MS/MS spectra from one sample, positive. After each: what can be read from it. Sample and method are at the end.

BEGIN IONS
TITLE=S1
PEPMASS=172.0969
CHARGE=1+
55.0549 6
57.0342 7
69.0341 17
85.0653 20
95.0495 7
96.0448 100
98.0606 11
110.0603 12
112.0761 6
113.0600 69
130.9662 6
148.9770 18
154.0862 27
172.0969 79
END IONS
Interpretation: Ion formula C8H14NO3+; adduct and structure open. Observed at 1.1 min.
Assigned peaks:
- m/z 172.0969 precursor
- m/z 154.0862 C8H12NO2+ (H2O lost)
- m/z 113.0600 C6H9O2+ (C2H5NO lost)
- m/z 112.0761 C6H10NO+ (C2H4O2 lost)
- m/z 110.0603 C6H8NO+ (C2H6O2 lost)
- m/z 98.0606 C5H8NO+ (C3H6O2 lost)
- m/z 96.0448 C5H6NO+ (C3H8O2 lost)
- m/z 95.0495 C6H7O+ (C2H7NO2 lost)
- m/z 85.0653 C5H9O+ (C3H5NO2 lost)
- m/z 69.0341 C4H5O+
- m/z 57.0342 C3H5O+
- m/z 55.0549 C4H7+

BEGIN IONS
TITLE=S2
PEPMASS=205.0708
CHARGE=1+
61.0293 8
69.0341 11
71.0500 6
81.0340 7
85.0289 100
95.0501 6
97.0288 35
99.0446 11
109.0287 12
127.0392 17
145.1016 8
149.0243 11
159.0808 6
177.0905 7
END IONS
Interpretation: Ion formula C8H13O6+; adduct and structure open. Observed at 1.1 min.
Assigned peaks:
- m/z 127.0392 C6H7O3+ (C2H6O3 lost)
- m/z 109.0287 C6H5O2+ (C2H8O4 lost)
- m/z 99.0446 C5H7O2+
- m/z 97.0288 C5H5O2+
- m/z 95.0501 C6H7O+
- m/z 85.0289 C4H5O2+
- m/z 81.0340 C5H5O+
- m/z 71.0500 C4H7O+
- m/z 69.0341 C4H5O+
- m/z 61.0293 C2H5O2+

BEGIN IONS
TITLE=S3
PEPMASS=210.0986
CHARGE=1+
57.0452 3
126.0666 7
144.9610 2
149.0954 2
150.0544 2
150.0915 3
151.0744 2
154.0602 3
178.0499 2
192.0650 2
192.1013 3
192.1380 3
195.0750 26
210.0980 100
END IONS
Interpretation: C8H12N5O2+; most likely C8H11N5O2 as [M+H]+. No structure assigned. Likely class: Imidazopyrimidines. Observed at 1.1 min.
Assigned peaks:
- m/z 210.0980 precursor
- m/z 195.0750 C7H9N5O2+•
- m/z 126.0666 C5H8N3O+ (C3H4N2O lost)
- m/z 57.0452 C2H5N2+
Candidates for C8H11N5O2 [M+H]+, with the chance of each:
- 8-hydroxy-6-imino-1,3,9-trimethylpurin-2-one, Cn1c(=N)c2nc(O)n(C)c2n(C)c1=O: 8%
- 2-amino-6-methoxy-7,9-dimethylpurin-8-one, COc1nc(N)nc2c1n(C)c(=O)n2C: 6%
- 8-Aminocaffeine, Cn1c(=O)c2c(nc(N)n2C)n(C)c1=O: 4%
- Cn1c(=O)c2c(nc(O)n2C)n(C)c1=N (in silico): 3%
- other: 79%

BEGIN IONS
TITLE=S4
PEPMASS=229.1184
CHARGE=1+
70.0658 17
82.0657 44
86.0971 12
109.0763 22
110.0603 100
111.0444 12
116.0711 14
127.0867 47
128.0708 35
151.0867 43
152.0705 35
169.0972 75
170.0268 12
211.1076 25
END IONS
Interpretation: Ion formula C10H17N2O4+; adduct and structure open. Observed at 1.2 min.
Assigned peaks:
- m/z 211.1076 C10H15N2O3+ (H2O lost)
- m/z 169.0972 C8H13N2O2+ (C2H4O2 lost)
- m/z 152.0705 C8H10NO2+ (C2H7NO2 lost)
- m/z 151.0867 C8H11N2O+ (C2H6O3 lost)
- m/z 128.0708 C6H10NO2+
- m/z 127.0867 C6H11N2O+
- m/z 116.0711 C5H10NO2+
- m/z 111.0444 C6H7O2+
- m/z 110.0603 C6H8NO+
- m/z 109.0763 C6H9N2+
- m/z 86.0971 C5H12N+
- m/z 82.0657 C5H8N+
- m/z 70.0658 C4H8N+
Candidates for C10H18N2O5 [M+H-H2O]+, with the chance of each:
- CC(=O)NC1C(O)OC(C)C(O)C1NC(C)=O: 5%
- 2,4-diacetamido-2,4,6-trideoxy-altrose, CC(=O)NC1C(C)OC(O)C(NC(C)=O)C1O: 5%
- other: 90%

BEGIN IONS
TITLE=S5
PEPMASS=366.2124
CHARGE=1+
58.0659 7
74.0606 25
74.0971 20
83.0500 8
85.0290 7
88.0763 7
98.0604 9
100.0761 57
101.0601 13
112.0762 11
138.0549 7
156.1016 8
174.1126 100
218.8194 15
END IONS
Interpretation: C16H32NO8+; most likely C16H31NO8 as [M+H]+. No structure assigned. Likely class: Organooxygen compounds. Observed at 1.2 min.
Assigned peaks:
- m/z 174.1126 C8H16NO3+
- m/z 156.1016 C8H14NO2+
- m/z 138.0549 C7H8NO2+
- m/z 112.0762 C6H10NO+
- m/z 101.0601 C5H9O2+
- m/z 100.0761 C5H10NO+
- m/z 98.0604 C5H8NO+
- m/z 88.0763 C4H10NO+
- m/z 85.0290 C4H5O2+
- m/z 83.0500 C5H7O+
- m/z 74.0971 C4H12N+
- m/z 74.0606 C3H8NO+
- m/z 58.0659 C3H8N+

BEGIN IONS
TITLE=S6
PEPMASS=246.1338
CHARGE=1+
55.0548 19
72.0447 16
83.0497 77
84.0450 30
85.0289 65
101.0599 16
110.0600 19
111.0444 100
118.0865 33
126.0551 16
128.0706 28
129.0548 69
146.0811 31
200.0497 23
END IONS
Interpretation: Ion formula C11H20NO5+; adduct and structure open. Observed at 1.2 min.
Assigned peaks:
- m/z 146.0811 C6H12NO3+
- m/z 129.0548 C6H9O3+
- m/z 128.0706 C6H10NO2+
- m/z 126.0551 C6H8NO2+
- m/z 118.0865 C5H12NO2+
- m/z 111.0444 C6H7O2+
- m/z 110.0600 C6H8NO+
- m/z 101.0599 C5H9O2+
- m/z 85.0289 C4H5O2+
- m/z 84.0450 C4H6NO+
- m/z 83.0497 C5H7O+
- m/z 72.0447 C3H6NO+
- m/z 55.0548 C4H7+

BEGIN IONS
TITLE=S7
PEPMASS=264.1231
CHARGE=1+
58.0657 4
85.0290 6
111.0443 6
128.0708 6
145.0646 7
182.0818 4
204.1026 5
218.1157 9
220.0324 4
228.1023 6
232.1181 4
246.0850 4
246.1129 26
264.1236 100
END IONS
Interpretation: Ion formula C14H18NO4+; adduct and structure open. Observed at 1.3 min.
Assigned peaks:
- m/z 264.1236 precursor
- m/z 246.1129 C14H16NO3+ (H2O lost)
- m/z 228.1023 C14H14NO2+ (2 H2O lost)
- m/z 204.1026 C12H14NO2+ (C2H4O2 lost)
- m/z 182.0818 C9H12NO3+ (C5H6O lost)
- m/z 145.0646 C10H9O+
- m/z 128.0708 C6H10NO2+
- m/z 111.0443 C6H7O2+
- m/z 85.0290 C4H5O2+
- m/z 58.0657 C3H8N+

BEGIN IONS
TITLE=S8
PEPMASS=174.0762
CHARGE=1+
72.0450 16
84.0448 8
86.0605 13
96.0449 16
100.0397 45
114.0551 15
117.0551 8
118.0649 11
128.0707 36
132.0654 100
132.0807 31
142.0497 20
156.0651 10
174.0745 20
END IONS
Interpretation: Ion formula C7H12NO4+; adduct and structure open. Observed at 1.3 min.
Assigned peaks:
- m/z 156.0651 C7H10NO3+ (H2O lost)
- m/z 142.0497 C6H8NO3+ (CH4O lost)
- m/z 132.0654 C5H10NO3+ (C2H2O lost)
- m/z 128.0707 C6H10NO2+ (CH2O2 lost)
- m/z 117.0551 C5H9O3+ (C2H3NO lost)
- m/z 114.0551 C5H8NO2+ (C2H4O2 lost)
- m/z 100.0397 C4H6NO2+ (C3H6O2 lost)
- m/z 96.0449 C5H6NO+ (C2H6O3 lost)
- m/z 86.0605 C4H8NO+ (C3H4O3 lost)
- m/z 84.0448 C4H6NO+ (C3H6O3 lost)
- m/z 72.0450 C3H6NO+

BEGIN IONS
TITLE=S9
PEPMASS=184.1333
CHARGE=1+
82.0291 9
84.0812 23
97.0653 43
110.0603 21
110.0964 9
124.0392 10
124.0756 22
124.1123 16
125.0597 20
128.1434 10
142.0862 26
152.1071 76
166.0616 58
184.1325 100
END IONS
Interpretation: Ion formula C10H18NO2+; adduct and structure open. Observed at 1.3 min.
Assigned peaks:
- m/z 184.1325 precursor
- m/z 152.1071 C9H14NO+ (CH4O lost)
- m/z 142.0862 C7H12NO2+ (C3H6 lost)
- m/z 128.1434 C8H18N+ (C2O2 lost)
- m/z 125.0597 C7H9O2+ (C3H9N lost)
- m/z 124.1123 C8H14N+ (C2H4O2 lost)
- m/z 124.0756 C7H10NO+ (C3H8O lost)
- m/z 110.0964 C7H12N+ (C3H6O2 lost)
- m/z 110.0603 C6H8NO+ (C4H10O lost)
- m/z 97.0653 C6H9O+ (C4H9NO lost)
- m/z 84.0812 C5H10N+
- m/z 82.0291 C4H4NO+

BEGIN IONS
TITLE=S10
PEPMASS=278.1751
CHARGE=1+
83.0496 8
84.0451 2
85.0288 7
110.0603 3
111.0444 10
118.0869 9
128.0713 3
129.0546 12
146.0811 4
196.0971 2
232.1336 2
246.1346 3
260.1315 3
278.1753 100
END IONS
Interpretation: Ion formula C16H24NO3+; adduct and structure open. Observed at 1.3 min.
Assigned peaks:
- m/z 278.1753 precursor
- m/z 232.1336 C14H18NO2+ (C2H6O lost)
- m/z 196.0971 C10H14NO3+ (C6H10 lost)
- m/z 146.0811 C6H12NO3+
- m/z 129.0546 C6H9O3+
- m/z 128.0713 C6H10NO2+
- m/z 118.0869 C5H12NO2+
- m/z 111.0444 C6H7O2+
- m/z 110.0603 C6H8NO+
- m/z 85.0288 C4H5O2+
- m/z 84.0451 C4H6NO+
- m/z 83.0496 C5H7O+

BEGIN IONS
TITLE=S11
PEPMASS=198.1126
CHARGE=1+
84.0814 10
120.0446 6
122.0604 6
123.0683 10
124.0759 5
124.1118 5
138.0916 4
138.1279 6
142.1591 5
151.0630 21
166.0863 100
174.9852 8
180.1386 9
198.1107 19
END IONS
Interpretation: C10H16NO3+; most likely C10H15NO3 as [M+H]+. No structure assigned. Observed at 1.3 min.
Assigned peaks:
- m/z 198.1107 precursor
- m/z 166.0863 C9H12NO2+ (CH4O lost)
- m/z 151.0630 C8H9NO2+•
- m/z 138.0916 C8H12NO+ (C2H4O2 lost)
- m/z 124.1118 C8H14N+ (C2H2O3 lost)
- m/z 124.0759 C7H10NO+ (C3H6O2 lost)
- m/z 122.0604 C7H8NO+ (C3H8O2 lost)
- m/z 120.0446 C7H6NO+ (C3H10O2 lost)
- m/z 84.0814 C5H10N+

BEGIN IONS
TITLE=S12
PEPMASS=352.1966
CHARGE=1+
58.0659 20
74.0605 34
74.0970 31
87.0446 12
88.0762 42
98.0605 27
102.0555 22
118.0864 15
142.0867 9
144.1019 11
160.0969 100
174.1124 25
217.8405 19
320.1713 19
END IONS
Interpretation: C15H30NO8+; most likely C15H29NO8 as [M+H]+. No structure assigned. Likely class: Organooxygen compounds. Observed at 1.3 min.
Assigned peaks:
- m/z 320.1713 C14H26NO7+ (CH4O lost)
- m/z 174.1124 C8H16NO3+
- m/z 160.0969 C7H14NO3+
- m/z 144.1019 C7H14NO2+
- m/z 142.0867 C7H12NO2+
- m/z 118.0864 C5H12NO2+
- m/z 102.0555 C4H8NO2+
- m/z 98.0605 C5H8NO+
- m/z 88.0762 C4H10NO+
- m/z 87.0446 C4H7O2+
- m/z 74.0970 C4H12N+
- m/z 74.0605 C3H8NO+
- m/z 58.0659 C3H8N+

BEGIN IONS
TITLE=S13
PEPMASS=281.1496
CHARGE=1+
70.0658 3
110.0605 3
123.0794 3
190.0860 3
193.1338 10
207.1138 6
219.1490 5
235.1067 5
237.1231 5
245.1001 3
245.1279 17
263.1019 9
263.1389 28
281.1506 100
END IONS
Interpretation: Ion formula C14H21N2O4+; adduct and structure open. Observed at 1.4 min.
Assigned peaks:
- m/z 281.1506 precursor
- m/z 263.1389 C14H19N2O3+ (H2O lost)
- m/z 237.1231 C12H17N2O3+ (C2H4O lost)
- m/z 219.1490 C13H19N2O+ (CH2O3 lost)
- m/z 207.1138 C11H15N2O2+ (C3H6O2 lost)
- m/z 193.1338 C11H17N2O+ (C3H4O3 lost)
- m/z 190.0860 C11H12NO2+ (C3H9NO2 lost)
- m/z 110.0605 C6H8NO+
- m/z 70.0658 C4H8N+

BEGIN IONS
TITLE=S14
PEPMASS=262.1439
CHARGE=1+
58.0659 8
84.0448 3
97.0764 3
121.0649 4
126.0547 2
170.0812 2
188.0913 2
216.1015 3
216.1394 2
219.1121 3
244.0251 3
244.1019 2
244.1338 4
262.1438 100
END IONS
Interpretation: Ion formula C15H20NO3+; adduct and structure open. Observed at 1.4 min.
Assigned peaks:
- m/z 262.1438 precursor
- m/z 244.1338 C15H18NO2+ (H2O lost)
- m/z 216.1394 C14H18NO+ (CH2O2 lost)
- m/z 216.1015 C13H14NO2+ (C2H6O lost)
- m/z 170.0812 C8H12NO3+ (C7H8 lost)
- m/z 126.0547 C6H8NO2+
- m/z 121.0649 C8H9O+
- m/z 84.0448 C4H6NO+
- m/z 58.0659 C3H8N+

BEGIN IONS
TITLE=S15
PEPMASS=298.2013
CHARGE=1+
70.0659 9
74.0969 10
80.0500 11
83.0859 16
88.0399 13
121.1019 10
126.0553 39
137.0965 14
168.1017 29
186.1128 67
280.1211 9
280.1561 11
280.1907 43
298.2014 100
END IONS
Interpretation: Ion formula C16H28NO4+; adduct and structure open. Observed at 1.4 min.
Assigned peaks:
- m/z 298.2014 precursor
- m/z 280.1907 C16H26NO3+ (H2O lost)
- m/z 186.1128 C9H16NO3+
- m/z 168.1017 C9H14NO2+
- m/z 137.0965 C9H13O+
- m/z 126.0553 C6H8NO2+
- m/z 121.1019 C9H13+
- m/z 88.0399 C3H6NO2+
- m/z 83.0859 C6H11+
- m/z 80.0500 C5H6N+
- m/z 74.0969 C4H12N+
- m/z 70.0659 C4H8N+

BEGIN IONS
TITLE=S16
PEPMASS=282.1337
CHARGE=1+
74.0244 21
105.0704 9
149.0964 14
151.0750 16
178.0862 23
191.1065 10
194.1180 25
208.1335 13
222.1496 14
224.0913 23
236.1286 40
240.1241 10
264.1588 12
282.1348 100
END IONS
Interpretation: C14H20NO5+; most likely C14H19NO5 as [M+H]+. No structure assigned. Observed at 1.5 min.
Assigned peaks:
- m/z 282.1348 precursor
- m/z 240.1241 C12H18NO4+ (C2H2O lost)
- m/z 236.1286 C13H18NO3+ (CH2O2 lost)
- m/z 208.1335 C12H18NO2+ (C2H2O3 lost)
- m/z 194.1180 C11H16NO2+ (C3H4O3 lost)
- m/z 191.1065 C12H15O2+ (C2H5NO3 lost)
- m/z 178.0862 C10H12NO2+
- m/z 151.0750 C9H11O2+
- m/z 149.0964 C10H13O+
- m/z 105.0704 C8H9+
- m/z 74.0244 C2H4NO2+
Candidates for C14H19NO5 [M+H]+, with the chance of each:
- CC(=O)C=CC=C(C)C1CNC(C(=O)O)C1CC(=O)O (in silico): 22%
- other: 78%

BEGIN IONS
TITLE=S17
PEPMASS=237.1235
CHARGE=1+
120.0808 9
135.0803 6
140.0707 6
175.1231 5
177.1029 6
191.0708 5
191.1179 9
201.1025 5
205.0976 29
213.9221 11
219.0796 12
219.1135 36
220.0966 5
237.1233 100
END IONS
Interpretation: Ion formula C12H17N2O3+; adduct and structure open. Observed at 1.5 min.
Assigned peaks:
- m/z 237.1233 precursor
- m/z 220.0966 C12H14NO3+ (NH3 lost)
- m/z 219.1135 C12H15N2O2+ (H2O lost)
- m/z 205.0976 C11H13N2O2+ (CH4O lost)
- m/z 201.1025 C12H13N2O+ (2 H2O lost)
- m/z 191.1179 C11H15N2O+ (CH2O2 lost)
- m/z 191.0708 C11H11O3+ (CH6N2 lost)
- m/z 177.1029 C10H13N2O+ (C2H4O2 lost)
- m/z 175.1231 C11H15N2+ (CH2O3 lost)
- m/z 140.0707 C7H10NO2+ (C5H7NO lost)
- m/z 135.0803 C9H11O+
- m/z 120.0808 C8H10N+

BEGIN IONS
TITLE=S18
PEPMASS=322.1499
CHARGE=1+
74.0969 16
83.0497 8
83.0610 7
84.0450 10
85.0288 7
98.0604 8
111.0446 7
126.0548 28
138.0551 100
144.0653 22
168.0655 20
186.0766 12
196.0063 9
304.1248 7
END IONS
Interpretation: C13H24NO8+; most likely C13H23NO8 as [M+H]+. No structure assigned. Likely class: Organooxygen compounds. Observed at 1.5 min.
Assigned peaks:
- m/z 186.0766 C8H12NO4+
- m/z 168.0655 C8H10NO3+
- m/z 144.0653 C6H10NO3+
- m/z 138.0551 C7H8NO2+
- m/z 126.0548 C6H8NO2+
- m/z 111.0446 C6H7O2+
- m/z 98.0604 C5H8NO+
- m/z 85.0288 C4H5O2+
- m/z 84.0450 C4H6NO+
- m/z 83.0497 C5H7O+
- m/z 74.0969 C4H12N+
Candidates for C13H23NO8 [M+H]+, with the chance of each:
- COC(=O)C(C)OC1C(O)C(CO)OC(OC)C1NC(C)=O: 30%
- CC(=O)NC1C(OCCCCC(=O)O)OC(CO)C(O)C1O: 3%
- other: 67%

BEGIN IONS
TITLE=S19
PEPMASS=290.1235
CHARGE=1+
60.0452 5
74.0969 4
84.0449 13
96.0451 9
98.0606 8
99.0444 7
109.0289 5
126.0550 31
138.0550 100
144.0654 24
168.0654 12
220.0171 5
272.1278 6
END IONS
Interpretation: Ion formula C12H20NO7+; adduct and structure open. Likely class: Organooxygen compounds. Observed at 1.5 min.
Assigned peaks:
- m/z 168.0654 C8H10NO3+
- m/z 144.0654 C6H10NO3+
- m/z 138.0550 C7H8NO2+
- m/z 126.0550 C6H8NO2+
- m/z 109.0289 C6H5O2+
- m/z 99.0444 C5H7O2+
- m/z 98.0606 C5H8NO+
- m/z 96.0451 C5H6NO+
- m/z 84.0449 C4H6NO+
- m/z 74.0969 C4H12N+
- m/z 60.0452 C2H6NO+
Candidates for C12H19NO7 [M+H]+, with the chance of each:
- C=C(C)C(=O)OC1OC(CO)C(O)C(O)C1NC(C)=O: 13%
- CC(=O)N(C(=O)C1CC1)C1C(O)OC(CO)C(O)C1O (in silico): 4%
- C=C(C)C(=O)OCC1OC(O)C(NC(C)=O)C(O)C1O: 3%
- other: 80%

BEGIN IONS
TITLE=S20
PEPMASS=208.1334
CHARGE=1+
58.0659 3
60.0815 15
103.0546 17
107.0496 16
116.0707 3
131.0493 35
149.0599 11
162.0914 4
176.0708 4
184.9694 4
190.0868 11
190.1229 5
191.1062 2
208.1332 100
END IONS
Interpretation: Ion formula C12H18NO2+; adduct and structure open. Observed at 1.5 min.
Assigned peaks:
- m/z 208.1332 precursor
- m/z 191.1062 C12H15O2+ (NH3 lost)
- m/z 190.1229 C12H16NO+ (H2O lost)
- m/z 162.0914 C10H12NO+ (C2H6O lost)
- m/z 149.0599 C9H9O2+ (C3H9N lost)
- m/z 131.0493 C9H7O+ (C3H11NO lost)
- m/z 116.0707 C5H10NO2+ (C7H8 lost)
- m/z 107.0496 C7H7O+
- m/z 103.0546 C8H7+
- m/z 60.0815 C3H10N+
- m/z 58.0659 C3H8N+

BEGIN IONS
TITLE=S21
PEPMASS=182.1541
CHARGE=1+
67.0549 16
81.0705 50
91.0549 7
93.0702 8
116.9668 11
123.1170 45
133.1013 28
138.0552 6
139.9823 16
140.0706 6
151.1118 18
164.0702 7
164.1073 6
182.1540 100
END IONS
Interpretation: Ion formula C11H20NO+; adduct and structure open. Observed at 1.5 min.
Assigned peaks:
- m/z 182.1540 precursor
- m/z 151.1118 C10H15O+ (CH5N lost)
- m/z 133.1013 C10H13+ (CH7NO lost)
- m/z 123.1170 C9H15+ (C2H5NO lost)
- m/z 93.0702 C7H9+ (C4H11NO lost)
- m/z 91.0549 C7H7+ (C4H13NO lost)
- m/z 81.0705 C6H9+
- m/z 67.0549 C5H7+

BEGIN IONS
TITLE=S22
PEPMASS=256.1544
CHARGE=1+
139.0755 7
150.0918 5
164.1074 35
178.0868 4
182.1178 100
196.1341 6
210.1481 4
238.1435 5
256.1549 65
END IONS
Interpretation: Ion formula C13H22NO4+; adduct and structure open. Observed at 1.5 min.
Assigned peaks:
- m/z 256.1549 precursor
- m/z 238.1435 C13H20NO3+ (H2O lost)
- m/z 196.1341 C11H18NO2+ (C2H4O2 lost)
- m/z 182.1178 C10H16NO2+ (C3H6O2 lost)
- m/z 178.0868 C10H12NO2+ (C3H10O2 lost)
- m/z 164.1074 C10H14NO+ (C3H8O3 lost)
- m/z 150.0918 C9H12NO+
- m/z 139.0755 C8H11O2+

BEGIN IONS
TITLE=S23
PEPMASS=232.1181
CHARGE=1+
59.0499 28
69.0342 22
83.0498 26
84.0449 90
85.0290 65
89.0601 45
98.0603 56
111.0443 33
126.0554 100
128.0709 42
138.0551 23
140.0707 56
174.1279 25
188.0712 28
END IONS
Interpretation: Ion formula C10H18NO5+; adduct and structure open. Observed at 1.6 min.
Assigned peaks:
- m/z 140.0707 C7H10NO2+ (C3H8O3 lost)
- m/z 138.0551 C7H8NO2+ (C3H10O3 lost)
- m/z 128.0709 C6H10NO2+
- m/z 126.0554 C6H8NO2+
- m/z 111.0443 C6H7O2+
- m/z 98.0603 C5H8NO+
- m/z 89.0601 C4H9O2+
- m/z 85.0290 C4H5O2+
- m/z 84.0449 C4H6NO+
- m/z 83.0498 C5H7O+
- m/z 69.0342 C4H5O+
- m/z 59.0499 C3H7O+

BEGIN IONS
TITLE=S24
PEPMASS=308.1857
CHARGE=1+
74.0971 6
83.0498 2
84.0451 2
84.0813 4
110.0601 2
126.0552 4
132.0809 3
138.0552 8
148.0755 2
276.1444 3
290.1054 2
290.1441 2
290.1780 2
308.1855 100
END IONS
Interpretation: Ion formula C17H26NO4+; adduct and structure open. Observed at 1.6 min.
Assigned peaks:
- m/z 308.1855 precursor
- m/z 148.0755 C9H10NO+
- m/z 138.0552 C7H8NO2+
- m/z 132.0809 C9H10N+
- m/z 126.0552 C6H8NO2+
- m/z 110.0601 C6H8NO+
- m/z 84.0813 C5H10N+
- m/z 84.0451 C4H6NO+
- m/z 83.0498 C5H7O+
- m/z 74.0971 C4H12N+

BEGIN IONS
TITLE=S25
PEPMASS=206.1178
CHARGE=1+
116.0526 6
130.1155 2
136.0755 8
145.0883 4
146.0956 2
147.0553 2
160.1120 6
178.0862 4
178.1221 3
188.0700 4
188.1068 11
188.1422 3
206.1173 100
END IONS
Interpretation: Ion formula C12H16NO2+; adduct and structure open. Observed at 1.6 min.
Assigned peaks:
- m/z 206.1173 precursor
- m/z 188.1068 C12H14NO+ (H2O lost)
- m/z 178.0862 C10H12NO2+ (C2H4 lost)
- m/z 160.1120 C11H14N+ (CH2O2 lost)
- m/z 145.0883 C10H11N+•
- m/z 136.0755 C8H10NO+ (C4H6O lost)

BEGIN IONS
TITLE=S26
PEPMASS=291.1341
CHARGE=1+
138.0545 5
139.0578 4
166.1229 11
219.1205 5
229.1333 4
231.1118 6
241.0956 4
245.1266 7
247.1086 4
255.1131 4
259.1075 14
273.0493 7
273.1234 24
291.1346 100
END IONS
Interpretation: Ion formula C15H19N2O4+; adduct and structure open. Observed at 1.6 min.
Assigned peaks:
- m/z 291.1346 precursor
- m/z 273.1234 C15H17N2O3+ (H2O lost)
- m/z 259.1075 C14H15N2O3+ (CH4O lost)
- m/z 255.1131 C15H15N2O2+ (2 H2O lost)
- m/z 247.1086 C13H15N2O3+ (C2H4O lost)
- m/z 229.1333 C14H17N2O+ (CH2O3 lost)
- m/z 166.1229 C10H16NO+
- m/z 138.0545 C7H8NO2+

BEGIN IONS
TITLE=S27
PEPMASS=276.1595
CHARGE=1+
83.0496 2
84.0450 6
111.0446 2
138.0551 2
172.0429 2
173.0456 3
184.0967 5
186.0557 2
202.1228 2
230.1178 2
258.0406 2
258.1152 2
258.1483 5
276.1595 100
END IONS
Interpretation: Ion formula C16H22NO3+; adduct and structure open. Observed at 1.6 min.
Assigned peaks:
- m/z 276.1595 precursor
- m/z 230.1178 C14H16NO2+ (C2H6O lost)
- m/z 202.1228 C13H16NO+ (C3H6O2 lost)
- m/z 184.0967 C9H14NO3+ (C7H8 lost)
- m/z 138.0551 C7H8NO2+
- m/z 111.0446 C6H7O2+
- m/z 84.0450 C4H6NO+
- m/z 83.0496 C5H7O+

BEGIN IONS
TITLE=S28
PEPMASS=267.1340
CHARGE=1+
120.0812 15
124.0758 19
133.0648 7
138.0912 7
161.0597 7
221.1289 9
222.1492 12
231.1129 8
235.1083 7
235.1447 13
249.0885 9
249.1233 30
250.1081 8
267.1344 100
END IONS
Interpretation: Ion formula C13H19N2O4+; adduct and structure open. Observed at 1.7 min.
Assigned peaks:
- m/z 267.1344 precursor
- m/z 250.1081 C13H16NO4+ (NH3 lost)
- m/z 249.1233 C13H17N2O3+ (H2O lost)
- m/z 235.1083 C12H15N2O3+ (CH4O lost)
- m/z 231.1129 C13H15N2O2+ (2 H2O lost)
- m/z 221.1289 C12H17N2O2+ (CH2O2 lost)
- m/z 161.0597 C10H9O2+
- m/z 138.0912 C8H12NO+
- m/z 133.0648 C9H9O+
- m/z 124.0758 C7H10NO+
- m/z 120.0812 C8H10N+

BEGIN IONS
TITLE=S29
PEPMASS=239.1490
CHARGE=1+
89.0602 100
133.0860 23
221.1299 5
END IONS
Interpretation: Ion formula C10H23O6+; adduct and structure open. Likely class: Organooxygen compounds. Possibly formed in the source. Observed at 1.7 min.
Assigned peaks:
- m/z 133.0860 C6H13O3+
- m/z 89.0602 C4H9O2+

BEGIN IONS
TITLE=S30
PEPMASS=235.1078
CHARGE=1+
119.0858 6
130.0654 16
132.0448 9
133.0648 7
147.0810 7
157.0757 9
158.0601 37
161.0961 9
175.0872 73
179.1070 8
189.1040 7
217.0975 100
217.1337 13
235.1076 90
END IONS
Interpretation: Ion formula C12H15N2O3+; adduct and structure open. Observed at 1.7 min.
Assigned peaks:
- m/z 235.1076 precursor
- m/z 217.0975 C12H13N2O2+ (H2O lost)
- m/z 179.1070 C11H15O2+ (CN2O lost)
- m/z 175.0872 C10H11N2O+ (C2H4O2 lost)
- m/z 161.0961 C11H13O+ (CH2N2O2 lost)
- m/z 158.0601 C10H8NO+ (C2H7NO2 lost)
- m/z 157.0757 C10H9N2+ (C2H6O3 lost)
- m/z 147.0810 C10H11O+ (C2H4N2O2 lost)
- m/z 133.0648 C9H9O+
- m/z 132.0448 C8H6NO+
- m/z 130.0654 C9H8N+
- m/z 119.0858 C9H11+

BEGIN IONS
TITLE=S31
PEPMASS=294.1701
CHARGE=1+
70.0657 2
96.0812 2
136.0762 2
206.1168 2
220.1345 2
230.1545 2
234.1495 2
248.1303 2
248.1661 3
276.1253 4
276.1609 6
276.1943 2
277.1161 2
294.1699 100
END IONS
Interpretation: Ion formula C16H24NO4+; adduct and structure open. Observed at 1.7 min.
Assigned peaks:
- m/z 294.1699 precursor
- m/z 276.1609 C16H22NO3+ (H2O lost)
- m/z 248.1661 C15H22NO2+ (CH2O2 lost)
- m/z 234.1495 C14H20NO2+ (C2H4O2 lost)
- m/z 230.1545 C15H20NO+ (CH2O2 + H2O lost)
- m/z 220.1345 C13H18NO2+ (C3H6O2 lost)
- m/z 136.0762 C8H10NO+
- m/z 96.0812 C6H10N+
- m/z 70.0657 C4H8N+

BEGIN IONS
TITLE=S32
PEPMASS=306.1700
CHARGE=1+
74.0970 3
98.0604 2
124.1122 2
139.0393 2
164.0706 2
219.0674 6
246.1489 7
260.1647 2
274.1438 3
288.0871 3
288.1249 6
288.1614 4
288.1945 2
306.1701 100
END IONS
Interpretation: Ion formula C17H24NO4+; adduct and structure open. Observed at 1.7 min.
Assigned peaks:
- m/z 306.1701 precursor
- m/z 274.1438 C16H20NO3+ (CH4O lost)
- m/z 260.1647 C16H22NO2+ (CH2O2 lost)
- m/z 246.1489 C15H20NO2+ (C2H4O2 lost)
- m/z 164.0706 C9H10NO2+
- m/z 139.0393 C7H7O3+
- m/z 124.1122 C8H14N+
- m/z 98.0604 C5H8NO+
- m/z 74.0970 C4H12N+

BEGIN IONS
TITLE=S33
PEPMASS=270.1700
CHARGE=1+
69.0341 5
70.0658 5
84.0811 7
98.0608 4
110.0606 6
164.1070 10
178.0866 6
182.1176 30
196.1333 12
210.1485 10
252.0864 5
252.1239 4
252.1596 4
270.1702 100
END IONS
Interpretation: Ion formula C14H24NO4+; adduct and structure open. Observed at 1.8 min.
Assigned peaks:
- m/z 270.1702 precursor
- m/z 252.1596 C14H22NO3+ (H2O lost)
- m/z 210.1485 C12H20NO2+ (C2H4O2 lost)
- m/z 196.1333 C11H18NO2+ (C3H6O2 lost)
- m/z 182.1176 C10H16NO2+ (C4H8O2 lost)
- m/z 164.1070 C10H14NO+
- m/z 110.0606 C6H8NO+
- m/z 98.0608 C5H8NO+
- m/z 84.0811 C5H10N+
- m/z 70.0658 C4H8N+
- m/z 69.0341 C4H5O+

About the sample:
Source given for the study: environmental samples
Acquired on: Q Exactive HF
Preparation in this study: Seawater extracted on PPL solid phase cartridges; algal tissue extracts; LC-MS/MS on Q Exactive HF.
Material: seawater dissolved organic matter
Extract: PPL solid phase extraction
Water position: Benthos
Setting: kelp forest site 1
Project: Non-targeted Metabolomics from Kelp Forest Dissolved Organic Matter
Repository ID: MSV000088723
